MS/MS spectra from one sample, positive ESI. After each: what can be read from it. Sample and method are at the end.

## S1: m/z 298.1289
120.0788 (I=45)
131.0556 (I=42)
132.0807 (I=43) (C9H10N+)
234.1137 (I=222)
252.1234 (I=71)
262.1065 (I=262) (C14H16NO4+ (2 H2O lost))
280.1182 (I=999) (C14H18NO5+ (H2O lost))
281.1200 (I=150)
298.1299 (I=244) (precursor)
Call: C14H20NO6+; most likely C14H19NO6 as [M+H]+. No structure assigned. Likely class: Carboxylic acids and derivatives. Estimated probability 0.95. RT 1.7 min.
Structure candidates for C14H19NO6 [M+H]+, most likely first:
- O=C(O)C(Cc1ccccc1)NCC1(O)OCC(O)C1O (0.24)
- O=C(O)C(Cc1ccccc1)NCC(=O)C(O)C(O)CO (0.19)
- not listed (0.57)

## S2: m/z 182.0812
119.0480 (I=152) (C8H7O+ (CH5NO2 lost))
123.0434 (I=323) (C7H7O2+ (C2H5NO lost))
136.0749 (I=951) (C8H10NO+ (CH2O2 lost))
137.0776 (I=72)
147.0435 (I=112) (C9H7O2+ (H2O + NH3 lost))
165.0547 (I=876) (C9H9O3+ (NH3 lost))
166.0589 (I=64)
182.0813 (I=999) (precursor)
Call: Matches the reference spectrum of Tyrosine. Formula C9H11NO3, ion [M+H]+, structure Oc1ccc(CC(N)C(=O)O)cc1. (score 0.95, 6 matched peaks). RT 0.4 min.

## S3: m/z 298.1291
120.0795 (I=60) (C8H10N+)
130.0656 (I=44) (C9H8N+)
131.0559 (I=53)
156.0808 (I=48) (C11H10N+)
162.0896 (I=41)
216.1020 (I=63) (C13H14NO2+ (CH6O4 lost))
234.1127 (I=235) (C13H16NO3+ (CH2O2 + H2O lost))
252.1220 (I=73) (C13H18NO4+ (CH2O2 lost))
262.1075 (I=234) (C14H16NO4+ (2 H2O lost))
263.1136 (I=55)
280.1180 (I=999) (C14H18NO5+ (H2O lost))
281.1241 (I=162)
298.1287 (I=335)
Call: C14H20NO6+; most likely C14H19NO6 as [M+H]+. No structure assigned. Likely class: Carboxylic acids and derivatives. Estimated probability 0.94. RT 1.7 min.
Structure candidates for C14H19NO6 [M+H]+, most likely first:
- O=C(O)C(Cc1ccccc1)NCC1(O)OCC(O)C1O (0.24)
- O=C(O)C(Cc1ccccc1)NCC(=O)C(O)C(O)CO (0.19)
- not listed (0.57)

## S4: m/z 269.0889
136.0619 (I=523) (C7H8N2O+•)
137.0447 (I=999) (C5H5N4O+ (*n1cnc2c(=O)nc[nH]c21))
Call: C10H12N4O5, seen as [M+H]+; assigned to Inosine, O=c1nc[nH]c2c1ncn2C1OC(CO)C(O)C1O. Likely class: Purine nucleosides. Estimated probability 0.90. RT 1.0 min.
Structure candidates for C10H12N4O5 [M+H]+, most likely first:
- Inosine, O=c1nc[nH]c2c1ncn2C1OC(CO)C(O)C1O (0.90)
- not listed (0.10)

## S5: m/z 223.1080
84.0805 (I=50) (C5H10N+)
86.0940 (I=121)
120.0797 (I=999) (C8H10N+)
121.0823 (I=102)
129.1023 (I=126)
143.1176 (I=112)
166.0854 (I=833) (C9H12NO2+ (C2H3NO lost))
175.1194 (I=85)
177.1028 (I=269)
178.1066 (I=44)
205.0950 (I=59)
223.1080 (I=833) (precursor)
Call: [M+H]+ of C11H14N2O3: Glycyl-phenylalanine, NCC(=O)NC(Cc1ccccc1)C(=O)O, or an isomer much like it. Likely class: Carboxylic acids and derivatives. Estimated probability 0.96. RT 1.9 min.
Structure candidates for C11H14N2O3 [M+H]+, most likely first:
- Glycyl-phenylalanine, NCC(=O)NC(Cc1ccccc1)C(=O)O (0.96)
- not listed (0.04)

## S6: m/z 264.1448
86.0942 (I=229)
132.1012 (I=999) (C6H14NO2+)
133.1048 (I=67)
182.1171 (I=46) (C10H16NO2+ (CH6O4 lost))
200.1280 (I=112) (C10H18NO3+ (CH2O2 + H2O lost))
218.1398 (I=81)
228.1222 (I=79) (C11H18NO4+ (2 H2O lost))
246.1333 (I=286) (C11H20NO5+ (H2O lost))
264.1441 (I=155) (precursor)
Call: C11H22NO6+; most likely C11H21NO6 as [M+H]+. No structure assigned. Likely class: Carboxylic acids and derivatives. Estimated probability 0.98. RT 0.5 min.
Structure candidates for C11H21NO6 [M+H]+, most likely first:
- CC(C)CC(NCC(=O)C(O)C(O)CO)C(=O)O (0.08)
- CC(C)CC(NC1OC(CO)C(O)C1O)C(=O)O (in silico) (0.03)
- CC(C)CC(NC(=O)CC(O)C(O)CO)C(=O)O (in silico) (0.03)
- not listed (0.86)

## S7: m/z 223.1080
84.0778 (I=68)
86.0961 (I=135) (C5H12N+)
120.0798 (I=939) (C8H10N+)
121.0821 (I=87)
128.0863 (I=43)
129.1013 (I=328)
143.1154 (I=95)
157.0988 (I=64)
166.0861 (I=999) (C9H12NO2+ (C2H3NO lost))
167.0909 (I=71)
175.0912 (I=60)
175.1178 (I=48)
177.1022 (I=280) (C10H13N2O+ (CH2O2 lost))
194.1372 (I=41)
205.1014 (I=42)
223.1080 (I=791) (precursor)
Call: [M+H]+ of C11H14N2O3: Glycyl-phenylalanine, NCC(=O)NC(Cc1ccccc1)C(=O)O, or an isomer much like it. Estimated probability 0.94. RT 1.9 min.
Structure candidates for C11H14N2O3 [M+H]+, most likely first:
- Glycyl-phenylalanine, NCC(=O)NC(Cc1ccccc1)C(=O)O (0.94)
- not listed (0.06)

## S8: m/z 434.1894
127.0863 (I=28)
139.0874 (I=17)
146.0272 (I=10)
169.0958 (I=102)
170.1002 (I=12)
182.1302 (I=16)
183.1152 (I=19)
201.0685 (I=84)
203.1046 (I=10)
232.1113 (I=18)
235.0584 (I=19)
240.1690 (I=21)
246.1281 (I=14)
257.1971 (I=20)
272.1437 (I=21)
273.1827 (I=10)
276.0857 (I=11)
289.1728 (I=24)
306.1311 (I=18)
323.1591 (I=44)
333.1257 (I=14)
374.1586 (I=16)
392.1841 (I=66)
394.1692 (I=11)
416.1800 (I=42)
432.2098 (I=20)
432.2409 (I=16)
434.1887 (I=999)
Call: Not annotated. RT 1.6 min.

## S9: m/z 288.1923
84.0434 (I=65) (C4H6NO+)
86.0947 (I=900)
116.0680 (I=124)
118.0854 (I=343) (C5H12NO2+)
120.0783 (I=92)
125.0718 (I=57)
129.1023 (I=712) (C6H13N2O+)
132.1014 (I=514) (C6H14NO2+)
133.1055 (I=124)
143.1170 (I=848) (C7H15N2O+)
144.1207 (I=76)
157.0972 (I=999) (C7H13N2O2+)
158.0994 (I=144)
171.1122 (I=871) (C8H15N2O2+)
172.1174 (I=89)
175.1171 (I=107)
187.1399 (I=57)
189.1242 (I=184)
201.1222 (I=112) (C9H17N2O3+ (C4H9NO lost))
229.1042 (I=87)
229.1578 (I=76)
260.1941 (I=57)
270.1797 (I=73) (C13H24N3O3+ (H2O lost))
271.1085 (I=60)
271.1434 (I=68)
272.1404 (I=59)
276.1560 (I=64)
288.1903 (I=732) (precursor)
Call: C13H26N3O4+; most likely C13H25N3O4 as [M+H]+. No structure assigned. Estimated probability 0.97. RT 2.3 min.
Structure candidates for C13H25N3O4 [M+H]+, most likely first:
- Gly-Val-Leu, CC(C)CC(NC(=O)C(NC(=O)CN)C(C)C)C(=O)O (0.16)
- Gly-Leu-Val, CC(C)CC(NC(=O)CN)C(=O)NC(C(=O)O)C(C)C (0.11)
- Gly-Val-Ile, CCC(C)C(NC(=O)C(NC(=O)CN)C(C)C)C(=O)O (0.09)
- Gly-Ile-Val, CCC(C)C(NC(=O)CN)C(=O)NC(C(=O)O)C(C)C (0.07)
- not listed (0.57)

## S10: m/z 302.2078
84.0770 (I=81)
86.0951 (I=615)
88.0384 (I=154) (C3H6NO2+)
116.0684 (I=173)
118.0807 (I=67)
121.0828 (I=59)
129.1003 (I=160)
132.0994 (I=98)
136.0717 (I=89) (C3H10N3O3+)
143.1181 (I=990) (C7H15N2O+)
144.1194 (I=76)
147.1124 (I=52) (C6H15N2O2+)
157.1327 (I=468) (C8H17N2O+)
164.9962 (I=139)
171.0802 (I=82)
171.1131 (I=999) (C8H15N2O2+)
172.1195 (I=170)
185.1279 (I=754) (C9H17N2O2+)
186.1308 (I=54)
189.1239 (I=111)
197.1271 (I=82) (C10H17N2O2+)
201.1250 (I=56)
206.0892 (I=55)
231.1691 (I=271) (C11H23N2O3+ (C3H5NO lost))
260.1854 (I=58) (C13H26NO4+ (CH2N2 lost))
280.1122 (I=88)
300.2098 (I=54)
302.2088 (I=321) (precursor)
Call: C14H28N3O4+; most likely C14H27N3O4 as [M+H]+. No structure assigned. Estimated probability 0.94. RT 2.3 min.
Structure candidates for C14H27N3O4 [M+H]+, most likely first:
- Ala-Leu-Val, CC(C)CC(NC(=O)C(C)N)C(=O)NC(C(=O)O)C(C)C (0.17)
- Ala-Ile-Val, CCC(C)C(NC(=O)C(C)N)C(=O)NC(C(=O)O)C(C)C (0.09)
- Ala-Val-Leu, CC(C)CC(NC(=O)C(NC(=O)C(C)N)C(C)C)C(=O)O (0.03)
- not listed (0.71)

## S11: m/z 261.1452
84.0419 (I=104)
84.0802 (I=26)
86.0941 (I=272)
120.0798 (I=42)
130.0492 (I=81) (C5H8NO3+)
132.1013 (I=505) (C6H14NO2+)
133.1048 (I=28)
198.1125 (I=106) (C10H16NO3+ (CH5NO2 lost))
199.1151 (I=21)
244.1190 (I=121)
261.1452 (I=999) (precursor)
Call: Putatively gamma-Glutamylleucine (C11H20N2O5, [M+H]+): CC(C)CC(NC(=O)CCC(N)C(=O)O)C(=O)O Stereochemistry is not determined. Class: Carboxylic acids and derivatives. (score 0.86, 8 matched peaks). RT 2.0 min.

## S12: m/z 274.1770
84.0399 (I=64)
84.0782 (I=174)
86.0956 (I=312) (C5H12N+)
110.0690 (I=68)
115.0846 (I=157)
116.0684 (I=140)
118.0854 (I=166) (C5H12NO2+)
120.0798 (I=197) (C8H10N+)
129.1013 (I=999) (C6H13N2O+)
130.1034 (I=109)
132.0830 (I=68)
132.1012 (I=139) (C6H14NO2+)
133.0309 (I=147)
136.0776 (I=75)
143.0804 (I=151) (C6H11N2O2+)
157.0969 (I=513) (C7H13N2O2+)
158.0928 (I=97) (C6H12N3O2+)
204.1399 (I=86)
212.1524 (I=64)
228.0946 (I=75)
233.1507 (I=99)
241.1279 (I=78)
242.1122 (I=65)
244.1563 (I=87)
261.1484 (I=70)
268.1311 (I=75)
272.1666 (I=122)
274.1756 (I=287) (precursor)
Call: C12H24N3O4+; most likely C12H23N3O4 as [M+H]+. No structure assigned. Estimated probability 0.94. RT 1.9 min.

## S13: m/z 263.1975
86.0940 (I=177)
132.1008 (I=999) (C6H14NO2+)
133.1030 (I=74)
200.1297 (I=140)
218.1390 (I=56)
228.1218 (I=48)
246.1344 (I=178)
Call: Ion formula C12H27N2O4+; adduct and structure open. Estimated probability 1.00. RT 0.4 min.

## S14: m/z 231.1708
86.0954 (I=108) (C5H12N+)
100.0746 (I=68) (C5H10NO+)
116.0695 (I=27) (C5H10NO2+)
117.0736 (I=17)
118.0850 (I=19) (C5H12NO2+)
132.1013 (I=71) (C6H14NO2+ (C5H9NO lost))
168.1377 (I=109) (C10H18NO+ (CH5NO2 lost))
184.0972 (I=18)
212.0938 (I=34)
213.1591 (I=16) (C11H21N2O2+ (H2O lost))
214.1440 (I=325) (C11H20NO3+ (NH3 lost))
215.1459 (I=35)
231.1706 (I=999) (precursor)
Call: Ion formula C11H23N2O3+; adduct and structure open. Likely class: Carboxylic acids and derivatives. Possibly formed in the source. Estimated probability 0.96. RT 2.1 min.

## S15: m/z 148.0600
84.0423 (I=344)
84.0789 (I=63)
88.0375 (I=25)
102.0534 (I=226)
130.0490 (I=532) (C5H8NO3+ (H2O lost))
130.0858 (I=93)
131.0516 (I=22)
148.0595 (I=999) (precursor)
Call: C5H9NO4, seen as [M+H]+. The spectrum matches glutamic acid, NC(CCC(=O)O)C(=O)O (MSI level 2). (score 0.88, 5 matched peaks). RT 0.3 min.

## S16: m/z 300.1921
84.0770 (I=177)
86.0947 (I=372)
90.0542 (I=54) (C3H8NO2+)
102.0527 (I=55)
116.0701 (I=186) (C5H10NO2+)
120.0797 (I=101) (C8H10N+)
129.0652 (I=63) (C5H9N2O2+)
129.1022 (I=143) (C6H13N2O+)
130.0836 (I=60)
136.0726 (I=123)
143.1165 (I=76) (C7H15N2O+)
156.0743 (I=56)
175.1223 (I=62) (C11H15N2+)
185.1263 (I=50)
185.1647 (I=80) (C10H21N2O+)
187.1073 (I=999) (C8H15N2O3+)
188.1091 (I=112)
207.1231 (I=101)
209.1041 (I=59)
213.1602 (I=89)
215.1223 (I=69)
253.1289 (I=85)
260.1975 (I=58)
284.1400 (I=53)
289.1587 (I=55)
293.1695 (I=54)
298.1563 (I=73)
300.1921 (I=609) (precursor)
Call: C14H26N3O4+; most likely C14H25N3O4 as [M+H]+. No structure assigned. Estimated probability 0.92. RT 2.0 min.
Structure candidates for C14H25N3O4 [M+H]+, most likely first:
- Ile-Pro-Ala, CCC(C)C(N)C(=O)N1CCCC1C(=O)NC(C)C(=O)O (0.14)
- Leu-Pro-Ala, CC(C)CC(N)C(=O)N1CCCC1C(=O)NC(C)C(=O)O (0.10)
- not listed (0.76)

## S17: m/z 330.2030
86.0942 (I=256)
115.0858 (I=74) (C5H11N2O+)
116.0687 (I=227)
120.0774 (I=51)
129.1019 (I=117) (C6H13N2O+)
130.0506 (I=54)
132.1011 (I=70) (C6H14NO2+)
142.0882 (I=60)
143.1143 (I=50)
173.0932 (I=269) (C10H11N3+•)
183.1524 (I=81)
186.1243 (I=55)
187.1074 (I=111) (C8H15N2O3+)
199.1061 (I=56) (C9H15N2O3+)
199.1796 (I=81) (C11H23N2O+)
201.0886 (I=309)
203.1404 (I=65)
211.1456 (I=143)
213.1578 (I=65)
214.1196 (I=78)
215.1403 (I=64)
217.1181 (I=839) (C9H17N2O4+)
218.1235 (I=53)
227.1776 (I=101)
243.1320 (I=109) (C11H19N2O4+ (C4H9NO lost))
312.1915 (I=63) (C15H26N3O4+ (H2O lost))
313.1921 (I=50)
330.2018 (I=999) (precursor)
Call: C15H28N3O5+; most likely C15H27N3O5 as [M+H]+. No structure assigned. Estimated probability 0.97. RT 2.0 min.
Structure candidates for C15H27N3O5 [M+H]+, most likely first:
- Ile-Pro-Thr, CCC(C)C(N)C(=O)N1CCCC1C(=O)NC(C(=O)O)C(C)O (0.20)
- Leu-Pro-Thr, CC(C)CC(N)C(=O)N1CCCC1C(=O)NC(C(=O)O)C(C)O (0.06)
- Ile-Thr-Pro, CCC(C)C(N)C(=O)NC(C(=O)N1CCCC1C(=O)O)C(C)O (0.03)
- not listed (0.71)

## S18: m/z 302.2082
86.0946 (I=298)
118.0859 (I=73) (C5H12NO2+)
120.0810 (I=50) (C8H10N+)
129.1019 (I=45) (C6H13N2O+)
143.1181 (I=147) (C7H15N2O+)
157.1325 (I=512) (C8H17N2O+)
158.1373 (I=90)
171.1115 (I=293) (C8H15N2O2+)
172.1185 (I=53)
185.1281 (I=999) (C9H17N2O2+)
186.1309 (I=66)
231.1704 (I=160) (C11H23N2O3+ (C3H5NO lost))
284.1943 (I=41)
302.2082 (I=290) (precursor)
Call: C14H28N3O4+; most likely C14H27N3O4 as [M+H]+. No structure assigned. Estimated probability 0.99. RT 2.3 min.
Structure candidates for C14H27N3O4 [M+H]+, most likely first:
- Ala-Leu-Val, CC(C)CC(NC(=O)C(C)N)C(=O)NC(C(=O)O)C(C)C (0.18)
- Ala-Ile-Val, CCC(C)C(NC(=O)C(C)N)C(=O)NC(C(=O)O)C(C)C (0.09)
- Ala-Val-Leu, CC(C)CC(NC(=O)C(NC(=O)C(C)N)C(C)C)C(=O)O (0.03)
- not listed (0.70)

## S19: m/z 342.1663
84.0394 (I=42)
102.0519 (I=67)
110.0690 (I=115)
116.0697 (I=261) (C5H10NO2+)
117.0724 (I=46)
120.0793 (I=39)
136.0741 (I=42)
147.0729 (I=65)
157.1295 (I=59)
158.0444 (I=39) (C6H8NO4+)
163.0753 (I=43) (C10H11O2+)
184.0835 (I=39)
199.1067 (I=407) (C9H15N2O3+)
200.1052 (I=45)
201.1201 (I=53)
209.0892 (I=61)
227.1018 (I=627) (C10H15N2O4+)
228.1101 (I=88) (C10H16N2O4+•)
229.1408 (I=37)
235.1076 (I=69) (C12H15N2O3+)
244.1308 (I=62)
245.1143 (I=92) (C13H15N3O2+•)
324.1136 (I=64)
325.1825 (I=45)
326.1651 (I=42)
332.6689 (I=45)
340.1816 (I=54)
342.1661 (I=999) (precursor)
Call: C15H24N3O6+; most likely C15H23N3O6 as [M+H]+. No structure assigned. Estimated probability 0.91. RT 1.7 min.
Structure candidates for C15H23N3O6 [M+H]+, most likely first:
- Pro-Glu-Pro, O=C(O)CCC(NC(=O)C1CCCN1)C(=O)N1CCCC1C(=O)O (0.24)
- not listed (0.76)

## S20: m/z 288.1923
75.0533 (I=75)
84.0771 (I=66)
86.0947 (I=646)
104.0533 (I=41)
116.0703 (I=623) (C5H10NO2+)
118.0858 (I=244) (C5H12NO2+)
120.0799 (I=41) (C8H10N+)
129.1013 (I=999) (C6H13N2O+)
132.1014 (I=521) (C6H14NO2+)
133.1052 (I=45)
143.1169 (I=844) (C7H15N2O+)
144.1184 (I=56)
156.0772 (I=45)
157.0957 (I=807) (C7H13N2O2+)
158.1032 (I=96)
171.1127 (I=901) (C8H15N2O2+)
172.1153 (I=94)
198.1163 (I=49)
201.1260 (I=55)
260.1588 (I=41) (C11H22N3O4+ (C2H4 lost))
270.1814 (I=52) (C13H24N3O3+ (H2O lost))
271.1801 (I=45)
286.1558 (I=51)
288.1899 (I=408) (precursor)
Call: C13H26N3O4+; most likely C13H25N3O4 as [M+H]+. No structure assigned. Estimated probability 0.98. RT 2.2 min.
Structure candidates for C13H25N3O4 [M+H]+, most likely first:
- Gly-Val-Leu, CC(C)CC(NC(=O)C(NC(=O)CN)C(C)C)C(=O)O (0.16)
- Gly-Leu-Val, CC(C)CC(NC(=O)CN)C(=O)NC(C(=O)O)C(C)C (0.11)
- Gly-Val-Ile, CCC(C)C(NC(=O)C(NC(=O)CN)C(C)C)C(=O)O (0.09)
- Gly-Ile-Val, CCC(C)C(NC(=O)CN)C(=O)NC(C(=O)O)C(C)C (0.07)
- not listed (0.57)

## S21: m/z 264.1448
86.0939 (I=201)
132.1009 (I=999) (C6H14NO2+)
133.1035 (I=60)
200.1283 (I=153) (C10H18NO3+ (CH2O2 + H2O lost))
218.1390 (I=68)
228.1226 (I=130) (C11H18NO4+ (2 H2O lost))
246.1342 (I=530)
247.1344 (I=50)
264.1442 (I=248) (precursor)
Call: C11H22NO6+; most likely C11H21NO6 as [M+H]+. No structure assigned. Likely class: Carboxylic acids and derivatives. Estimated probability 0.98. RT 0.6 min.
Structure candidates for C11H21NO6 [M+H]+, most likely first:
- CC(C)CC(NCC(=O)C(O)C(O)CO)C(=O)O (0.08)
- CC(C)CC(NC1OC(CO)C(O)C1O)C(=O)O (in silico) (0.03)
- CC(C)CC(NC(=O)CC(O)C(O)CO)C(=O)O (in silico) (0.03)
- not listed (0.86)

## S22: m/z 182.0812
119.0482 (I=153) (C8H7O+ (CH5NO2 lost))
123.0429 (I=268) (C7H7O2+ (C2H5NO lost))
136.0750 (I=999) (C8H10NO+ (CH2O2 lost))
137.0780 (I=64)
147.0434 (I=130) (C9H7O2+ (H2O + NH3 lost))
165.0548 (I=691) (C9H9O3+ (NH3 lost))
166.0583 (I=60)
182.0810 (I=830) (precursor)
Call: Level 2: Tyrosine | C9H11NO3 | [M+H]+ | c1cc(CC(N)C(=O)O)ccc1O. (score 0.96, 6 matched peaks). RT 0.3 min.

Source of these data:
Sample origin: Mus musculus
Acquired on: maXis
Preparation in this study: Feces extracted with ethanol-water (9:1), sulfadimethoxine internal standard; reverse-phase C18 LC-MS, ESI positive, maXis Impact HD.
Antibiotics: none
Method: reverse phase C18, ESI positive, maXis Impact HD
Time: 6 months
Strain: C57Bl/6
Genotype: Iga knockout
Treatment: high-fat diet
Health: NASH, obesity, no IgA
Material: feces
Extract: ethanol-water (9:1)
Data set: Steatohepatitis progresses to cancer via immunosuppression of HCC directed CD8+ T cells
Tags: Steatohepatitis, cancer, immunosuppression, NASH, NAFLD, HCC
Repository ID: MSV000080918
